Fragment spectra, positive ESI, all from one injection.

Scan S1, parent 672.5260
57.0702 [8] <C4H9+>; 59.0494 [100] <C3H7O+>; 115.1120 [13] <C7H15O+>; 117.0912 [9] <C6H13O2+>; 173.1539 [10] <C10H21O2+>
ID: Likely formula C34H70O11 ([M+NH4]+, ion C34H74NO11+). Likely class: Organooxygen compounds. Confidence 0.98. RT = 1210 s.
Candidates for C34H70O11 [M+NH4]+, with the chance of each: CCCCOC(C)COC(C)COC(C)COC(C)COC(C)COC(C)COC(C)COC(C)COC(C)COC(C)CO (0.20); CCCCOCC(C)OCC(C)OCC(C)OCC(C)OCC(C)OCC(C)OCC(C)OCC(C)OCC(C)OCC(C)O (in silico) (0.18); not listed (0.62)

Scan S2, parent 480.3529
57.0338 [100] <C3H5O+>; 59.0494 [13] <C3H7O+>; 81.0701 [6] <C6H9+>; 97.0651 [5] <C6H9O+>; 99.0807 [20] <C6H11O+>; 101.0964 [3]; 115.0756 [24] <C6H11O2+>; 157.1226 [22] <C9H17O2+>
ID: Likely formula C24H46O8 ([M+NH4]+, ion C24H50NO8+). Confidence 0.95. RT = 1106 s

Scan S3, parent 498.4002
57.0702 [9] <C4H9+>; 59.0494 [100] <C3H7O+>; 115.1120 [15] <C7H15O+>; 117.0912 [10] <C6H13O2+>; 173.1540 [9] <C10H21O2+>
ID: Likely formula C25H52O8 ([M+NH4]+, ion C25H56NO8+). Likely class: Organooxygen compounds. Confidence 0.96. RT = 1164 s.
Candidates for C25H52O8 [M+NH4]+, with the chance of each: CCCCOCC(C)OCC(C)OCC(C)OCC(C)OCC(C)OCC(C)OCC(C)O (0.25); CCCCOC(C)COC(C)COC(C)COC(C)COC(C)COC(C)COC(C)CO (0.07); not listed (0.68)

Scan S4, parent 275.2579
57.0702 [60] <C4H9+>; 71.0857 [55] <C5H11+>; 77.9300 [32]; 81.0702 [32] <C6H9+>; 83.0856 [33] <C6H11+>; 85.1014 [40] <C6H13+>; 89.0600 [100]; 95.8660 [30]; 107.0705 [57] <C4H11O3+>; 150.8071 [32]; 159.1172 [36]; 161.0968 [38]; 214.8172 [33]; 225.1544 [32]; 257.1908 [36]
ID: Likely formula C16H34O3 ([M+H]+, ion C16H35O3+). Confidence 0.91. RT = 1251 s.
Candidates for C16H34O3 [M+H]+, with the chance of each: 2-(2-dodecoxyethoxy)ethanol, CCCCCCCCCCCCOCCOCCO (0.46); 2-[2-(9-methylundecoxy)ethoxy]ethanol, CCC(C)CCCCCCCCOCCOCCO (0.05); 2-[2-(6-methylundecoxy)ethoxy]ethanol, CCCCCC(C)CCCCCOCCOCCO (0.04); not listed (0.45)

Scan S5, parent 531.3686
71.0493 [19] <C4H7O+>; 95.0493 [35] <C6H7O+>; 95.0857 [20] <C7H11+>; 107.0857 [16] <C8H11+>; 109.1014 [36] <C8H13+>; 119.0857 [34] <C9H11+>; 121.1014 [67] <C9H13+>; 125.0963 [23] <C8H13O+>; 127.1119 [25] <C8H15O+>; 133.1013 [40] <C10H13+>; 145.1014 [35] <C11H13+>; 147.1170 [44] <C11H15+>; 149.0963 [16] <C10H13O+>; 157.1014 [17] <C12H13+>; 159.1170 [37] <C12H15+>; 161.0963 [27] <C11H13O+>; 175.1120 [16] <C12H15O+>; 187.1483 [40] <C14H19+>; 189.1640 [61] <C14H21+>; 201.1640 [21] <C15H21+>; 205.1590 [59] <C14H21O+>; 207.1745 [16] <C14H23O+>; 219.1748 [24] <C15H23O+>; 229.1589 [37] <C16H21O+>; 247.1694 [60] <C16H23O2+>; 265.1801 [26] <C16H25O3+>; 293.1750 [15] <C17H25O4+>; 307.1905 [100] <C18H27O4+>
ID: Composition C32H51O6+; not identified further. Confidence 0.94. RT = 1249 s

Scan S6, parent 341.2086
62.9821 [3]; 79.0600 [1]; 86.0417 [1]; 95.0858 [1] <C7H11+>; 107.0859 [1] <C8H11+>; 119.0856 [1] <C9H11+>; 123.1172 [1] <C9H15+>; 133.9055 [1]; 142.9392 [1]; 159.1170 [1] <C12H15+>; 169.0004 [1]; 173.1326 [1] <C13H17+>; 199.0903 [1]; 203.1796 [1] <C15H23+>; 208.1854 [3]; 229.1953 [2] <C17H25+>; 247.9725 [1]; 254.8511 [1]; 269.1891 [1] <C17H26NaO+>; 290.8459 [1]; 297.2202 [1] <C19H30NaO+>; 323.1988 [15] <C20H28NaO2+>; 327.1950 [1] <C19H28NaO3+>; 341.2106 [100] <precursor>
ID: Composition C20H30NaO3+; not identified further. Confidence 0.92. RT = 1214 s

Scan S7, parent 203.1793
69.0701 [2] <C5H9+>; 81.0700 [6] <C6H9+>; 83.0856 [2] <C6H11+>; 91.0543 [2] <C7H7+>; 93.0701 [4] <C7H9+>; 95.0857 [17] <C7H11+>; 105.0701 [7] <C8H9+>; 107.0857 [7] <C8H11+>; 109.1014 [9] <C8H13+>; 119.0858 [10] <C9H11+>; 121.1014 [9] <C9H13+>; 123.1170 [3] <C9H15+>; 131.0859 [2] <C10H11+>; 133.0649 [2]; 133.1014 [15] <C10H13+>; 143.0858 [3]; 145.1012 [2] <C11H13+>; 147.0809 [2]; 147.1171 [26] <C11H15+>; 157.1014 [6]; 159.1171 [4] <C12H15+>; 161.0965 [5]; 161.1327 [12] <C12H17+>; 175.1118 [4]; 175.1484 [6] <C13H19+>; 185.0965 [2]; 185.1328 [5]; 203.1797 [100] <precursor>
ID: Composition C15H23+; not identified further. Confidence 1.00. RT = 1112 s

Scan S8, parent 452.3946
57.0702 [20] <C4H9+>; 71.0857 [28] <C5H11+>; 73.0648 [4]; 83.0856 [3]; 85.1013 [17] <C6H13+>; 89.0599 [100]; 97.1013 [4] <C7H13+>; 133.0862 [41]; 151.0966 [4]; 177.1120 [4]; 239.1491 [4]
ID: Likely formula C24H50O6 ([M+NH4]+, ion C24H54NO6+). Likely class: Organooxygen compounds. Confidence 0.97. RT = 1306 s.
Candidates for C24H50O6 [M+NH4]+, with the chance of each: CCCCCCCCCCCCCCOCCOCCOCCOCCOCCO (0.54); not listed (0.46)

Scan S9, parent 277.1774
57.0702 [3] <C4H9+>; 69.0702 [3] <C5H9+>; 81.0699 [4] <C6H9+>; 83.0856 [4] <C6H11+>; 93.0701 [4] <C7H9+>; 95.0857 [6] <C7H11+>; 105.0702 [3] <C8H9+>; 107.0857 [5] <C8H11+>; 109.1013 [4] <C8H13+>; 119.0859 [3] <C9H11+>; 121.1014 [4] <C9H13+>; 123.1172 [3] <C9H15+>; 133.1015 [5] <C10H13+>; 135.1170 [4] <C10H15+>; 147.1172 [3] <C11H15+>; 149.1327 [4] <C11H17+>; 161.1333 [3] <C12H17+>; 175.1488 [3] <C13H19+>; 189.0737 [3]; 213.1644 [2]; 217.1592 [2] <C15H21O+>; 217.1955 [3]; 231.1748 [4]; 235.1694 [14] <C15H23O2+>; 245.1526 [3] <C14H22NaO2+>; 259.1692 [5]; 259.2063 [3]; 277.1784 [100] <precursor>
ID: Likely formula C15H26O3 ([M+Na]+, ion C15H26NaO3+). Confidence 0.96. RT = 1130 s

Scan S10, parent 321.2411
69.0700 [3] <C5H9+>; 71.0493 [3] <C4H7O+>; 71.0857 [3] <C5H11+>; 81.0701 [3] <C6H9+>; 83.0858 [3] <C6H11+>; 93.0702 [2] <C7H9+>; 95.0858 [5] <C7H11+>; 97.1013 [2] <C7H13+>; 99.0806 [2] <C6H11O+>; 107.0858 [3] <C8H11+>; 109.1015 [3] <C8H13+>; 119.0857 [2] <C9H11+>; 121.1015 [4] <C9H13+>; 123.0807 [8] <C8H11O+>; 135.1170 [2] <C10H15+>; 137.0963 [2] <C9H13O+>; 139.1119 [4] <C9H15O+>; 147.1172 [3] <C11H15+>; 149.1329 [2] <C11H17+>; 151.1121 [38] <C10H15O+>; 161.1327 [2] <C12H17+>; 165.1279 [3] <C11H17O+>; 179.1434 [41] <C12H19O+>; 193.1589 [2] <C13H21O+>; 261.2216 [2] <C18H29O+>; 265.1803 [18] <C16H25O3+>; 303.2317 [9] <C20H31O2+>; 321.2424 [100] <precursor>
ID: Composition C20H33O3+; not identified further. Confidence 1.00. RT = 1229 s

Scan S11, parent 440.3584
57.0702 [11] <C4H9+>; 59.0494 [100] <C3H7O+>; 115.1120 [16] <C7H15O+>; 117.0914 [9] <C6H13O2+>; 173.1540 [10] <C10H21O2+>; 340.1978 [4]
ID: Likely formula C22H46O7 ([M+NH4]+, ion C22H50NO7+). Likely class: Organooxygen compounds. Confidence 0.98. RT = 1144 s.
Candidates for C22H46O7 [M+NH4]+, with the chance of each: CCCCOCC(C)OCC(C)OCC(C)OCC(C)OCC(C)OCC(C)O (0.44); CCCCOC(C)COC(C)COC(C)COC(C)COC(C)COC(C)CO (0.14); CC(C)COC(C)COC(C)COC(C)COC(C)COC(C)COC(C)CO (0.05); not listed (0.37)

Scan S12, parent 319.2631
59.0494 [26] <C3H7O+>; 69.0702 [30] <C5H9+>; 81.0701 [55] <C6H9+>; 85.0650 [100] <C5H9O+>; 95.0858 [76] <C7H11+>; 107.0860 [40] <C8H11+>; 109.1014 [51] <C8H13+>; 119.0861 [22] <C9H11+>; 121.1012 [59] <C9H13+>; 123.1170 [61] <C9H15+>; 135.0808 [39] <C9H11O+>; 135.1171 [41] <C10H15+>; 137.0963 [26] <C9H13O+>; 137.1330 [50] <C10H17+>; 145.1018 [22] <C11H13+>; 147.1170 [31] <C11H15+>; 149.0963 [21] <C10H13O+>; 149.1331 [34] <C11H17+>; 161.1329 [25] <C12H17+>; 167.1071 [23] <C10H15O2+>; 169.1229 [29] <C10H17O2+>; 175.1485 [33] <C13H19+>; 177.1642 [47] <C13H21+>; 189.1647 [28] <C14H21+>; 229.1956 [25] <C17H25+>; 269.2269 [31] <C20H29+>; 287.2372 [49] <C20H31O+>; 319.2615 [69] <precursor>
ID: Composition C21H35O2+; not identified further. Confidence 1.00. RT = 1243 s

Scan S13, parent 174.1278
55.9196 [1]; 74.9241 [1]; 95.0572 [1]; 118.0654 [3] <C8H8N+>; 131.9822 [1]; 132.0810 [11] <C9H10N+>; 144.0809 [1] <C10H10N+>; 145.0889 [1] <C10H11N+•>; 145.9973 [1]; 159.0135 [1]; 159.0682 [1]; 159.1045 [2] <C11H13N+•>; 160.0136 [7]; 174.1281 [100] <precursor>
ID: Composition C12H16N+; not identified further. May be an in-source fragment. Confidence 1.00. RT = 1302 s

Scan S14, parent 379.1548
81.0700 [8] <C6H9+>; 83.0858 [3]; 95.0859 [12] <C7H11+>; 97.1015 [4]; 107.0860 [5] <C8H11+>; 109.1015 [6] <C8H13+>; 121.1014 [5] <C9H13+>; 123.1170 [6] <C9H15+>; 133.1014 [3]; 135.1172 [3]; 142.9390 [5]; 145.1015 [4]; 149.1326 [4]; 157.1015 [3]; 161.1326 [4] <C12H17+>; 175.1484 [4]; 197.1324 [4] <C15H17+>; 281.1881 [28]; 311.1271 [15] <C19H19O4+>; 319.1346 [14] <C21H19O3+>; 329.2474 [3]; 333.1498 [37] <C22H21O3+>; 333.2240 [8]; 347.2201 [9]; 361.1447 [100] <C23H21O4+>; 361.1778 [9]; 361.2168 [18]; 379.1550 [12] <precursor>
ID: Precursor ion composition C23H23O5+; no structure assigned. RT = 1152 s

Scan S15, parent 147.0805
91.0544 [21] <C7H7+>; 105.0701 [5] <C8H9+>; 117.0701 [8] <C9H9+>; 119.0857 [84] <C9H11+>; 129.0700 [11] <C10H9+>; 147.0807 [100] <precursor>
ID: Composition C10H11O+; not identified further. Confidence 1.00. RT = 1178 s

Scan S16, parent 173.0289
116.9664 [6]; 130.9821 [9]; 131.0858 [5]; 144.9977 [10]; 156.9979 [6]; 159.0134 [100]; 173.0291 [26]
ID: No annotation. RT = 1220 s

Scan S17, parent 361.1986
57.0702 [2] <C4H9+>; 62.9820 [3]; 71.0858 [4] <C5H11+>; 73.0650 [2] <C4H9O+>; 81.0701 [3] <C6H9+>; 83.0857 [2] <C6H11+>; 95.0857 [4] <C7H11+>; 107.0860 [4] <C8H11+>; 109.1016 [5] <C8H13+>; 119.0857 [3] <C9H11+>; 121.1015 [4] <C9H13+>; 123.1169 [3] <C9H15+>; 129.0184 [36] <C5H5O4+>; 133.1016 [2] <C10H13+>; 135.1172 [4] <C10H15+>; 149.1330 [2] <C11H17+>; 157.0135 [4] <C6H5O5+>; 163.1121 [3] <C11H15O+>; 163.1489 [2] <C12H19+>; 175.1488 [3] <C13H19+>; 185.0811 [14] <C9H13O4+>; 187.1485 [2] <C14H19+>; 208.9622 [4]; 304.7828 [2]; 329.2094 [6]; 343.1671 [4]; 343.2252 [6]; 361.1987 [100] <precursor>
ID: Likely formula C19H30O5 ([M+Na]+, ion C19H30NaO5+). Confidence 0.91. RT = 1187 s.
Candidates for C19H30O5 [M+Na]+, with the chance of each: idebenone, COC1=C(OC)C(=O)C(CCCCCCCCCCO)=C(C)C1=O (0.28); CC(=O)C1(C)CCC2CC(C)(C(=O)CO)CCC2(C)C1CC(=O)O (0.06); CC1(C(=O)O)CCC2C(CCC3CC(O)CCC32C)C1CC(=O)O (0.03); not listed (0.63)

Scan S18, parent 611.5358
70.0653 [31] <C4H8N+>; 115.0869 [100] <C5H11N2O+>; 116.0709 [7] <C5H10NO2+>; 133.0974 [3] <C5H13N2O2+>; 141.0661 [3] <C6H9N2O2+>; 237.2216 [4] <C16H29O+>; 333.2905 [8] <C21H37N2O+>; 351.3011 [15] <C21H39N2O2+>; 352.2852 [8] <C21H38NO3+>; 369.3119 [6] <C21H41N2O3+>
ID: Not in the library, but it fragments like a known compound (CCCCCCCCCCCCCCC(=O)OC(CCCCCCC)CCCCCCC(=O)NC(CCCN)C(=O)O) offset by +14.0157 = +CH2. (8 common, 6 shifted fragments) Ion C36H71N2O5+, neutral C36H70N2O5. Reads as one more CH2 (methylated form or homolog). The formula is firmer than the structure. RT = 1278 s

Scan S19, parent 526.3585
55.0544 [4]; 57.0337 [8] <C3H5O+>; 59.0494 [40] <C3H7O+>; 81.0699 [4]; 83.0856 [12] <C6H11+>; 89.0599 [6] <C4H9O2+>; 97.1014 [33] <C7H13+>; 103.0757 [4]; 107.0857 [5] <C8H11+>; 117.0548 [38] <C5H9O3+>; 117.0911 [9] <C6H13O2+>; 125.0963 [88] <C8H13O+>; 129.0913 [4] <C7H13O2+>; 133.0860 [4] <C6H13O3+>; 143.1069 [100] <C8H15O2+>; 167.1433 [3]; 175.0967 [6] <C8H15O4+>; 183.1385 [8] <C11H19O2+>; 239.1998 [4]
ID: Likely formula C25H48O10 ([M+NH4]+, ion C25H52NO10+). Likely class: Carboxylic acids and derivatives. Confidence 0.94. RT = 1111 s

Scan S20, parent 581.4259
57.0338 [100] <C3H5O+>; 59.0494 [37] <C3H7O+>; 81.0700 [8] <C6H9+>; 89.0600 [6] <C4H9O2+>; 97.0650 [5] <C6H9O+>; 99.0806 [14] <C6H11O+>; 107.0856 [3]; 115.0755 [11] <C6H11O2+>; 117.0912 [7] <C6H13O2+>; 133.0863 [3]; 157.1227 [10] <C9H17O2+>; 212.0774 [3]
ID: Composition C30H61O10+; not identified further. Likely class: Organooxygen compounds. Confidence 0.96. RT = 1157 s

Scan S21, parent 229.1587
81.0700 [9] <C6H9+>; 83.0857 [6] <C6H11+>; 95.0857 [7] <C7H11+>; 107.0857 [5] <C8H11+>; 119.0858 [5] <C9H11+>; 121.0650 [12] <C8H9O+>; 121.1015 [5] <C9H13+>; 133.0648 [4] <C9H9O+>; 133.1013 [5] <C10H13+>; 145.1014 [7] <C11H13+>; 147.0807 [54] <C10H11O+>; 157.1013 [4] <C12H13+>; 159.0808 [13] <C11H11O+>; 159.1172 [11] <C12H15+>; 169.1017 [5] <C13H13+>; 171.1170 [5] <C13H15+>; 173.0964 [30] <C12H13O+>; 173.1329 [11] <C13H17+>; 183.1171 [7] <C14H15+>; 185.1326 [6] <C14H17+>; 187.1120 [11] <C13H15O+>; 187.1485 [7] <C14H19+>; 199.1483 [4] <C15H19+>; 201.1277 [5] <C14H17O+>; 201.1640 [6] <C15H21+>; 211.1121 [4]; 211.1485 [15] <C16H19+>; 229.1589 [100] <precursor>
ID: Composition C16H21O+; not identified further. Confidence 1.00. RT = 1132 s

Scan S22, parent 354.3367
55.0545 [18] <C4H7+>; 57.0702 [46] <C4H9+>; 67.0545 [10] <C5H7+>; 69.0701 [66] <C5H9+>; 71.0857 [38] <C5H11+>; 81.0701 [44] <C6H9+>; 83.0857 [90] <C6H11+>; 85.1012 [17] <C6H13+>; 95.0858 [45] <C7H11+>; 97.1014 [100] <C7H13+>; 107.0857 [11] <C8H11+>; 109.1014 [30] <C8H13+>; 111.1171 [53] <C8H15+>; 121.1014 [21] <C9H13+>; 123.1170 [17] <C9H15+>; 125.1328 [24] <C9H17+>; 133.1015 [12]; 135.1170 [10] <C10H15+>; 137.1330 [10] <C10H17+>; 141.1276 [18] <C9H17O+>; 147.1171 [13]; 149.1325 [14] <C11H17+>; 151.1116 [9] <C10H15O+>; 161.1327 [9]; 189.1643 [9]; 208.2381 [10]; 319.2999 [20] <C22H39O+>; 354.3368 [9] <precursor>
ID: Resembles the [M+H]+ spectrum of FA 22:1 amide (m/z 338.3417); the precursor differs by +O. (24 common, 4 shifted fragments) Ion C22H44NO2+, neutral C22H43NO2. The link is tentative. RT = 1276 s

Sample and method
Mass spectrometer: Q Exactive HF
Material: river surface water
Setting: river, Luxembourg monitoring
Extract: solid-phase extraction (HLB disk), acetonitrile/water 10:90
Method: LC-HRMS Q Exactive HF, positive mode
Study: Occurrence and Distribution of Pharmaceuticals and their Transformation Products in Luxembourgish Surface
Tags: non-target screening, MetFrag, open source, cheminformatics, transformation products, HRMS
